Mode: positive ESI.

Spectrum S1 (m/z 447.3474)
++ [15 to 50%]: 57.070 [C4H9+], 69.070 [C5H9+], 71.086 [C5H11+], 81.070 [C6H9+], 95.086 [C7H11+], 107.086 [C8H11+], 109.101 [C8H13+], 111.117 [C8H15+], 401.345
+++ [over 50%]: 143.071 [C7H11O3+]
What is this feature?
Composition C28H47O4+; not identified further. Observed at 7.9 min.

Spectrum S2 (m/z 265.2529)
++ [15 to 50%]: 109.101 [C8H13+], 135.117 [C10H15+]
+++ [over 50%]: 69.070 [C5H9+], 81.070 [C6H9+], 83.086 [C6H11+], 95.086 [C7H11+], 97.101 [C7H13+], 121.101 [C9H13+], 247.242 [C18H31+ (loss of H2O)], 265.253 [C18H33O+ (precursor)]
Which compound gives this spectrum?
Composition C18H33O+; not identified further. Class: Fatty Acyls. Observed at 8.0 min.

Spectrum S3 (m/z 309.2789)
+ [up to 15%]: 67.055 [C5H7+], 95.086 [C7H11+], 109.101 [C8H13+], 121.102 [C9H13+]
++ [15 to 50%]: 55.055 [C4H7+], 69.070 [C5H9+], 81.070 [C6H9+], 83.086 [C6H11+], 97.101 [C7H13+]
+++ [over 50%]: 309.279 [C20H37O2+ (precursor)]
Annotation?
Composition C20H37O2+; not identified further. Observed at 8.0 min.

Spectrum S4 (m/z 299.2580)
++ [15 to 50%]: 83.086 [C6H11+], 109.101 [C8H13+], 123.117 [C9H15+]
+++ [over 50%]: 57.070 [C4H9+], 69.070 [C5H9+], 71.086 [C5H11+], 81.070 [C6H9+], 95.086 [C7H11+], 97.101 [C7H13+], 141.127 [C9H17O+]
Identity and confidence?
Composition C18H35O3+; not identified further. Class: Fatty Acyls. Observed at 8.2 min.

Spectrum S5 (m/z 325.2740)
+ [up to 15%]: 57.070 [C4H9+], 67.055 [C5H7+], 69.070 [C5H9+], 95.086 [C7H11+], 109.101 [C8H13+], 123.117 [C9H15+], 141.127 [C9H17O+]
++ [15 to 50%]: 71.086 [C5H11+], 81.070 [C6H9+]
+++ [over 50%]: 325.274 [C20H37O3+ (precursor)]
Best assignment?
Composition C20H37O3+; not identified further. Observed at 8.2 min.

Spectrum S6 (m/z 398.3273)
+ [up to 15%]: 57.070 [C4H9+], 71.086, 95.086 [C7H11+], 98.060 [C5H8NO+], 99.044 [C5H7O2+], 124.076 [C7H10NO+], 140.071 [C7H10NO2+], 350.306 [C22H40NO2+ (loss of CH4O2)], 381.320
+++ [over 50%]: 380.317 [C23H42NO3+ (loss of H2O)]
What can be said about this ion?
Composition C23H44NO4+; not identified further. Observed at 8.2 min.

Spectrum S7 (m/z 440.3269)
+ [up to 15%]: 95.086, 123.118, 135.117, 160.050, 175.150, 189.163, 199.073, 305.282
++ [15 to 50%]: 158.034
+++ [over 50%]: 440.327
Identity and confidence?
Unassigned. Observed at 8.2 min.

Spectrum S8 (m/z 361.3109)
+++ [over 50%]: 57.070 [C4H9+], 69.070 [C5H9+], 71.086 [C5H11+], 81.070 [C6H9+], 95.086 [C7H11+], 107.086 [C8H11+], 109.101 [C8H13+], 121.101 [C9H13+], 133.101 [C10H13+], 161.133 [C12H17+]
Identity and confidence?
Tentative composition C24H41O2+. Observed at 8.3 min.

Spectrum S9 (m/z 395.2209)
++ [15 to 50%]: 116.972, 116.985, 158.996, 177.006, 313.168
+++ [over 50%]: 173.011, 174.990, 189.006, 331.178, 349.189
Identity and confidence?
No confident match or formula. Observed at 8.3 min.

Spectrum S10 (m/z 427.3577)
++ [15 to 50%]: 85.101 [C6H13+], 109.101 [C8H13+], 145.101 [C11H13+], 147.117 [C11H15+], 165.091 [C10H13O2+], 381.353 [C28H45+ (loss of CH2O2)]
+++ [over 50%]: 69.070 [C5H9+], 81.070 [C6H9+], 95.086 [C7H11+], 427.359 [C29H47O2+ (precursor)]
Best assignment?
Tentative composition C29H47O2+. Observed at 8.3 min.
Chance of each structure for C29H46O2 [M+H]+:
27% CC(C)=CCCC(C)=CCCC(C)CCCC1(C)CCc2c(C)c(O)c(C)c(C)c2O1
73% other

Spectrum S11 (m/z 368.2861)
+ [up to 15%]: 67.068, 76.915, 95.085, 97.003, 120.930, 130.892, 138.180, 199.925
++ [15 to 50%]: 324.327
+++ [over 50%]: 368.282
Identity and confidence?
Not annotated. Observed at 8.3 min.

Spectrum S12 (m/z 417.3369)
+ [up to 15%]: 133.101 [C10H13+], 135.117 [C10H15+], 147.117 [C11H15+], 274.225, 399.328
++ [15 to 50%]: 69.070 [C5H9+], 161.133 [C12H17+], 417.338 [C27H45O3+ (precursor)]
+++ [over 50%]: 255.211 [C19H27+], 273.222 [C19H29O+]
Identity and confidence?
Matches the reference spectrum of Tigogenin. Formula C27H44O3, ion [M+H]+, structure CC1CCC2(OC1)OC1CC3C4CCC5CC(O)CCC5(C)C4CCC3(C)C1C2C. (Lipids and lipid-like molecules / Prenol lipids). Observed at 8.5 min.

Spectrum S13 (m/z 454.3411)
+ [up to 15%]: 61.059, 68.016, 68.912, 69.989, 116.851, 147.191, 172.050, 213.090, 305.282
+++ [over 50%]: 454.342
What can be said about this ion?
Unknown. Observed at 8.5 min.

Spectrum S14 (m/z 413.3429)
++ [15 to 50%]: 57.070 [C4H9+], 71.086 [C5H11+], 95.086 [C7H11+], 121.102 [C9H13+], 149.133 [C11H17+], 163.148 [C12H19+], 177.164 [C13H21+]
+++ [over 50%]: 81.070 [C6H9+], 135.117 [C10H15+], 275.274 [C20H35+]
Best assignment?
Composition C28H45O2+; not identified further. Observed at 8.6 min.

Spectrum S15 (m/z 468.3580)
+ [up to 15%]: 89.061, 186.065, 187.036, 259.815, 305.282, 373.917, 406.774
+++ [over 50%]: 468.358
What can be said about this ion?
Unknown. Observed at 8.8 min.

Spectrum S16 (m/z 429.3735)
+ [up to 15%]: 69.070 [C5H9+], 107.086 [C8H11+], 109.102 [C8H13+], 121.101 [C9H13+], 159.117 [C12H15+], 175.112 [C12H15O+], 411.363 [C29H47O+ (loss of H2O)]
++ [15 to 50%]: 81.070 [C6H9+], 95.086 [C7H11+]
+++ [over 50%]: 429.374 [C29H49O2+ (precursor)]
Annotation?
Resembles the [M+H-H2O]+ spectrum of cholestan-6-oxo-3,5-diol (LMST01010126) (CC(C)CCCC(C)C1CCC2C3CC(=O)C4(O)CC(O)CCC4(C)C3CCC12C, m/z 401.3414); the precursor differs by +C2H4. 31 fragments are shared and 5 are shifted. Ion formula C29H49O2+. Treat the relationship as a lead only. Observed at 9.2 min.

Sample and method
Sample origin: Homo sapiens
Mass spectrometer: Q Exactive
Study design: Study assesses how swabs used for collecting fecal samples affect LC-MS metabolomics. Swab types S1, S2 and S3 were extracted with water, ethanol or methanol at different concentrations, alongside swab-free blanks and fecal dilution series.
Run details: method: C18 RP-UHPLC Q Exactive positive; extract: 100% water; swab type: S3; material: feces
Data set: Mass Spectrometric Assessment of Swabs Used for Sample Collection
